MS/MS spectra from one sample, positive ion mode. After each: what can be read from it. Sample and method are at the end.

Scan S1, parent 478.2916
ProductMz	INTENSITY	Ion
95.0884	12
105.0681	7
131.0794	10
133.1014	9	C10H13+
175.1506	6
263.2365	7	C18H31O+
306.2752	20
337.2315	6
337.2743	100	C21H37O3+
338.2833	26	C17H41NO3P+
Assignment: lysophosphatidylethanolamine; LPE 18:2; C23H44NO7P; [M+H]+. Elutes at 5.7 min.

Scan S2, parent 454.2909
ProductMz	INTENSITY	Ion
155.0070	6
173.0183	5
239.2370	5	C16H31O+
282.2777	17	C18H36NO+
283.2779	5
313.2700	100
314.2784	20
315.2810	4
Assignment: Fragments are those of a lysophosphatidylethanolamine. Mass fits LPE 16:0, C21H44NO7P, as [M+H]+. Branching and the place of the chain on the backbone are not determined. Elutes at 6.0 min.

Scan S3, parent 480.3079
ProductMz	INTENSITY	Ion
157.0959	11
159.0796	14	C11H11O+
167.9912	30
177.1641	21	C13H21+
248.2447	11
265.2548	18
308.2948	20	C20H38NO+
339.2895	100	C21H39O3+
340.2915	13
442.3065	14
Assignment: [M+H]+ of LPE 18:1, C23H46NO7P (rule-based lipid annotation). Elutes at 6.0 min.

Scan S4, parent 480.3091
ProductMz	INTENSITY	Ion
95.0874	16
98.9839	28	H4O4P+
149.1321	11	C11H17+
176.0677	11
208.1281	11
208.8550	12
239.1568	14
339.2870	100	C21H39O3+
340.2666	12
340.2974	14
Assignment: LPE 18:1, C23H46NO7P, [M+H]+; lysophosphatidylethanolamine by its class-specific fragments. The chain is known only by its carbons and double bonds. Elutes at 6.1 min.

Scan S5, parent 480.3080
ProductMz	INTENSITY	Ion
155.0289	19
190.0695	14
191.0727	19
236.9131	14
239.0587	13
249.0136	14
257.2213	13
339.2902	100	C21H39O3+
340.2850	18	C20H38NO3+
452.2779	13	C21H43NO7P+
Assignment: Lipid: LPE 18:1 (C23H46NO7P, [M+H]+). Elutes at 6.2 min.

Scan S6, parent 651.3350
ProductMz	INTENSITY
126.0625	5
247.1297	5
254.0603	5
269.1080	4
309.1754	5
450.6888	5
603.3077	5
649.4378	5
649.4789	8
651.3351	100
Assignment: No annotation. Elutes at 6.6 min.

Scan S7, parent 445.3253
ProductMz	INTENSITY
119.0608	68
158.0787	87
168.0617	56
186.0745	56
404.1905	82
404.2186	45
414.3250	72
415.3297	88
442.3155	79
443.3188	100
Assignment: No annotation. Elutes at 6.6 min.

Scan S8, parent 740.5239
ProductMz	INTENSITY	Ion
161.1330	11	C12H17+
163.1654	11
172.1162	12
189.1105	14	C9H17O4+
263.2367	23	C18H31O+
599.5069	100	C39H67O4+
600.5049	47
603.5342	10	C39H71O4+
604.6288	13
740.5318	13
Assignment: Composition C41H75NO8P+; not identified further. Class: Glycerophospholipids. (p = 0.98). Elutes at 7.2 min.

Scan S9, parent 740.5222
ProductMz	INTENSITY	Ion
147.1158	9	C11H15+
161.1355	14
233.1165	11	C14H17O3+
306.2874	18
311.3018	11
313.2658	11
408.2409	11
598.1663	10
599.5010	100	C39H67O4+
600.5080	40	C35H71NO4P+
Assignment: phosphatidylethanolamine; PE 36:4; C41H74NO8P; [M+H]+. Elutes at 7.2 min.

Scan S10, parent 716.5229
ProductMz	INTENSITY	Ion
135.1149	9
149.1311	6	C11H17+
161.1285	6
263.2316	6
306.2836	8
313.2713	6	C19H37O3+
337.2668	7
575.5029	100	C37H67O4+
576.5046	50
577.5029	17
Assignment: phosphatidylethanolamine; PE 34:2; C39H74NO8P; [M+H]+. Only the total of carbons and double bonds is known. Elutes at 7.8 min.

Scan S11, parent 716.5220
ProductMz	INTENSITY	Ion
95.0813	6
105.0693	8	C8H9+
133.0951	5
239.2343	14
263.2336	8
306.2751	6
575.5015	100	C37H67O4+
575.6558	6
576.5079	39	C33H71NO4P+
577.5189	11	C37H69O4+
Assignment: phosphatidylethanolamine; PE 34:2; C39H74NO8P; [M+H]+. Only the total of carbons and double bonds is known. Elutes at 7.8 min.

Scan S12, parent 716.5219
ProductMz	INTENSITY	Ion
95.0822	6
109.1014	10	C8H13+
175.1448	6
239.2318	10
263.2376	13	C18H31O+
306.2774	12	C20H36NO+
313.2696	7
575.5004	100	C37H67O4+
576.5010	35
577.5103	21
Assignment: PE 34:2, C39H74NO8P, [M+H]+; phosphatidylethanolamine by its class-specific fragments. Elutes at 7.8 min.

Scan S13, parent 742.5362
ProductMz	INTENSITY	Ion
105.0684	13	C8H9+
123.1154	10	C9H15+
184.0738	13	C5H15NO4P+
306.2812	13	C20H36NO+
337.2719	11	C21H37O3+
575.4954	11
599.4989	23
601.5172	100	C39H69O4+
602.5163	52	C38H68NO4+
603.5352	15	C39H71O4+
Assignment: Composition C41H77NO8P+; not identified further. Class: Glycerophospholipids. (p = 0.99). Elutes at 8.0 min.

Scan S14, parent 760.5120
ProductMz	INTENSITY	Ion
184.0721	100	C5H15NO4P+
185.0733	7
575.5033	28	C37H67O4+
576.5033	11
Assignment: Ion C40H75NO10P+, likely [M+H]+ of C40H74NO10P; structure open. Class: Glycerophospholipids. (p = 0.99). Elutes at 8.1 min.

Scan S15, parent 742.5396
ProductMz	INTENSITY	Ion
121.1018	12	C9H13+
164.0074	13
263.2304	14
265.2480	14
308.2847	10
599.5075	18	C39H67O4+
600.4960	12	C38H66NO4+
601.5156	100	C39H69O4+
602.5170	63	C38H68NO4+
603.5315	19	C39H71O4+
Assignment: Composition C41H77NO8P+; not identified further. Class: Glycerophospholipids. (p = 0.99). Elutes at 8.1 min.

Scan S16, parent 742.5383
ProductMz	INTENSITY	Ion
117.0877	14
123.1154	23	C9H15+
184.0715	71
331.2145	14
389.2546	15
429.2753	11	C23H42O5P+
599.5026	15	C39H67O4+
601.5173	100	C39H69O4+
602.5248	34	C35H73NO4P+
603.5160	23
Assignment: Composition C41H77NO8P+; not identified further. Class: Glycerophospholipids. (p = 0.99). Elutes at 8.6 min.

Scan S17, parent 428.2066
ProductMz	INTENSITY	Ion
135.0803	11	C9H11O+
149.0943	32
163.1113	15	C11H15O+
167.9906	39
191.1409	84
260.0196	50	C13H10NOS2+
316.0807	87	C17H18NOS2+
317.0849	15
372.1421	70	C21H26NOS2+
428.2036	100	precursor
Assignment: Ion C25H34NOS2+, likely [M+H]+ of C25H33NOS2; structure open. Class: Benzothiazoles. (p = 0.93). Elutes at 8.6 min.

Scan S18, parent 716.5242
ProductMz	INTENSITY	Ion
109.1004	8	C8H13+
263.2375	16	C18H31O+
264.2684	16	C18H34N+
282.2857	8
306.2830	8
399.2552	9
518.4929	13	C34H64NO2+
536.5010	11	C34H66NO3+
575.5019	100	C37H67O4+
576.5035	35
Assignment: Fragments are those of a phosphatidylethanolamine. Mass fits PE 34:2, C39H74NO8P, as [M+H]+. Only the total of carbons and double bonds is known. Elutes at 8.9 min.

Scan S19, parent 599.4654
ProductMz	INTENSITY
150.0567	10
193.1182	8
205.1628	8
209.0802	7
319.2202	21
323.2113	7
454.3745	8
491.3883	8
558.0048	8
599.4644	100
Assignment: Unassigned. Elutes at 9.0 min.

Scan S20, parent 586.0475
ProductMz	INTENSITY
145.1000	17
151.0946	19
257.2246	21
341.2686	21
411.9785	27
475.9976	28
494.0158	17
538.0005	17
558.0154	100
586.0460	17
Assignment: Unknown. Elutes at 9.1 min.

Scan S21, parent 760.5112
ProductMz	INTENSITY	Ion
107.0896	8
109.0992	10
161.1373	11
184.0720	70
185.0742	10
239.2353	9	C16H31O+
306.2724	8
313.2693	25
575.5037	100	C37H67O4+
576.5018	28
Assignment: Fragments are those of a phosphatidylserine. Mass fits PS 34:2, C40H74NO10P, as [M+H]+. Elutes at 9.2 min.

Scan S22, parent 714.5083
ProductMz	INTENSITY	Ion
95.0836	16
137.1359	13
237.2238	13
238.0731	11
281.2734	15
293.2455	11	C19H33O2+
424.2642	13	C23H39NO4P+
573.4860	100	C37H65O4+
574.5048	17
575.4996	45
Assignment: PE 34:3, C39H72NO8P, [M+H]+; phosphatidylethanolamine by its class-specific fragments. Elutes at 9.3 min.

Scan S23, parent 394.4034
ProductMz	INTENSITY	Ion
312.3254	100	C20H42NO+
313.3279	20
394.4040	21	precursor
Assignment: Ion C26H52NO+, likely [M+H]+ of C26H51NO; structure open. Class: Fatty Acyls. (p = 0.94). Elutes at 9.3 min.
Chance of each structure for C26H51NO [M+H]+: CCCCCCCCCCCCCCCCCCCC(=O)NC1CCCCC1 (in silico): 0.17; something else: 0.83

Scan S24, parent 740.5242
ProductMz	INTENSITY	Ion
151.1093	8
263.2355	20	C18H31O+
306.2818	10
309.1576	8
319.2619	8	C21H35O2+
575.4344	25
599.5056	100	C39H67O4+
600.5095	35
737.4773	63
738.4834	35
Assignment: PE 36:4, C41H74NO8P, [M+H]+; phosphatidylethanolamine by its class-specific fragments. Sum composition; the individual chains are not resolved. Elutes at 9.5 min.

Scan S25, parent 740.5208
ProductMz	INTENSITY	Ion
95.0870	7
109.1019	9	C8H13+
123.1160	7	C9H15+
133.0984	6
137.1294	6
263.2364	19	C18H31O+
306.2837	9
599.5029	100	C39H67O4+
600.5077	44
601.5121	6
Assignment: Fragments are those of a phosphatidylethanolamine. Mass fits PE 36:4, C41H74NO8P, as [M+H]+. Sum composition; the individual chains are not resolved. Elutes at 9.5 min.

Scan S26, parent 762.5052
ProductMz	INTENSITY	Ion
120.9646	35
164.0084	76	C2H8NNaO4P+
184.0725	49
439.2266	32
575.5146	34
599.5065	71	C39H67O4+
621.4862	100
719.4687	34
720.4764	47
762.5084	83	precursor
Assignment: Composition C41H74NNaO8P+; not identified further. Class: Glycerophospholipids. This ion alone may not settle the call. (p = 0.95). Elutes at 9.6 min.

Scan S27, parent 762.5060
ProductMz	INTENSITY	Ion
120.9652	46
164.0063	100
336.1419	20
439.2270	19	C23H36O6P+
599.4887	19
600.5071	21
621.4911	43	C41H65O4+
622.4946	36	C37H69NO4P+
719.4537	36
762.5134	63	precursor
Assignment: Precursor ion composition C43H73NO8P+; no structure assigned. Elutes at 10.1 min.

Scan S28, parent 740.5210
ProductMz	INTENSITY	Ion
95.0853	16	C7H11+
245.2260	15	C18H29+
306.2716	22
307.2833	10
317.2095	9	C20H29O3+
337.2707	12	C21H37O3+
464.2890	14
599.4997	100	C39H67O4+
600.5043	68
601.5132	11
Assignment: Fragments are those of a phosphatidylethanolamine. Mass fits PE 36:4, C41H74NO8P, as [M+H]+. Elutes at 10.2 min.

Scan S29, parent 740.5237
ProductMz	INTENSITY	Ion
107.0669	13
163.1444	11
211.0956	9	C11H15O4+
222.1618	12
263.2383	9	C18H31O+
525.0231	10
599.5020	100	C39H67O4+
600.5104	54	C35H71NO4P+
601.5112	10
602.5181	9
Assignment: phosphatidylethanolamine; PE 36:4; C41H74NO8P; [M+H]+. Elutes at 10.2 min.

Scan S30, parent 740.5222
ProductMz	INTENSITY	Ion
133.1007	7	C10H13+
151.1490	8	C11H19+
263.2333	9
306.2790	13	C20H36NO+
337.2718	10	C21H37O3+
599.3909	7
599.5003	100	C39H67O4+
600.5020	48
601.5114	22
711.0145	7
Assignment: Level 3: PE 36:4 | C41H74NO8P | [M+H]+. Only the total of carbons and double bonds is known. Elutes at 10.2 min.

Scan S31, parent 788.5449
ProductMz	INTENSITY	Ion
116.0704	25
153.1202	9
184.0718	16	C5H15NO4P+
239.2334	9
263.2394	13
354.3074	9
439.2220	9
575.5020	100	C37H67O4+
576.4993	30	C36H66NO4+
577.5091	10
Assignment: Composition C42H79NO10P+; not identified further. Class: Glycerophospholipids. (p = 0.98). Elutes at 10.5 min.

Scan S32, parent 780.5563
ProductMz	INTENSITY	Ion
147.0035	10
184.0726	100	C5H15NO4P+
185.0750	25
186.0757	10
265.2485	16
445.3102	11
597.4888	15
643.5212	27	C41H72O3P+
644.5331	14	C37H75NO5P+
725.9680	15
Assignment: Level 3: PC 36:5 | C44H78NO8P | [M+H]+. Elutes at 11.3 min.

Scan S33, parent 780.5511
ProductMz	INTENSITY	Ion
124.9998	11	C2H6O4P+
148.0700	16
162.9937	9
184.0716	100	C5H15NO4P+
185.0817	15	C9H13O4+
286.1676	12
644.5334	10	C37H75NO5P+
661.7985	10
670.5891	12
683.4219	10
Assignment: [M+H]+ of PC 36:5, C44H78NO8P (rule-based lipid annotation). Elutes at 11.3 min.

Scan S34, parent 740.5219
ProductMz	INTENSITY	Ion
123.1142	7
125.0892	5
135.1148	13
164.0083	9
175.1445	6
263.2285	13
306.2819	6
599.5018	100	C39H67O4+
600.5005	20	C38H66NO4+
601.5048	20
Assignment: PE 36:4, C41H74NO8P, [M+H]+; phosphatidylethanolamine by its class-specific fragments. Only the total of carbons and double bonds is known. Elutes at 12.1 min.

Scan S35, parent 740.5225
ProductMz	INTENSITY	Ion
95.0859	10	C7H11+
107.0830	9
161.1380	7
164.0054	8
263.2351	15	C18H31O+
306.2774	11	C20H36NO+
597.4795	5
599.5023	100	C39H67O4+
600.5029	36
601.5151	8
Assignment: Fragments are those of a phosphatidylethanolamine. Mass fits PE 36:4, C41H74NO8P, as [M+H]+. Only the total of carbons and double bonds is known. Elutes at 12.2 min.

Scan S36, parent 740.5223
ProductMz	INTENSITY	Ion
109.1007	9	C8H13+
133.1025	8
164.0086	8
175.1465	7	C13H19+
263.2334	21
306.2824	11
337.2692	14
599.5016	100	C39H67O4+
600.5078	49
601.5112	15
Assignment: phosphatidylethanolamine; PE 36:4; C41H74NO8P; [M+H]+. Elutes at 12.2 min.

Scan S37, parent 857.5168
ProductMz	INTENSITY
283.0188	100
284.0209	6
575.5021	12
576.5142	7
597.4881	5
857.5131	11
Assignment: Ion C43H79NaO13P+, likely [M+Na]+ of C43H79O13P; structure open. Class: Glycerophospholipids. (p = 0.99). Elutes at 12.2 min.

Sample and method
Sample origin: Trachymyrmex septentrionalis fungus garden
MS platform: maXis
Study design: Fungus garden extracts from Trachymyrmex septentrionalis ant colonies were profiled by LC-MS/MS to test an ion identity networking workflow. The design is observational across colonies, with methanol blanks and a standard mix.
Material: fungus garden
Method: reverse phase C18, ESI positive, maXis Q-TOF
Extract: dichloromethane-methanol 2:1
Latitude and longitude as deposited: 33.08 N, 81.77 W
Data set: IIN - Fungus-growing T. septentrionalis Gardens Extracts LC-MS/MS
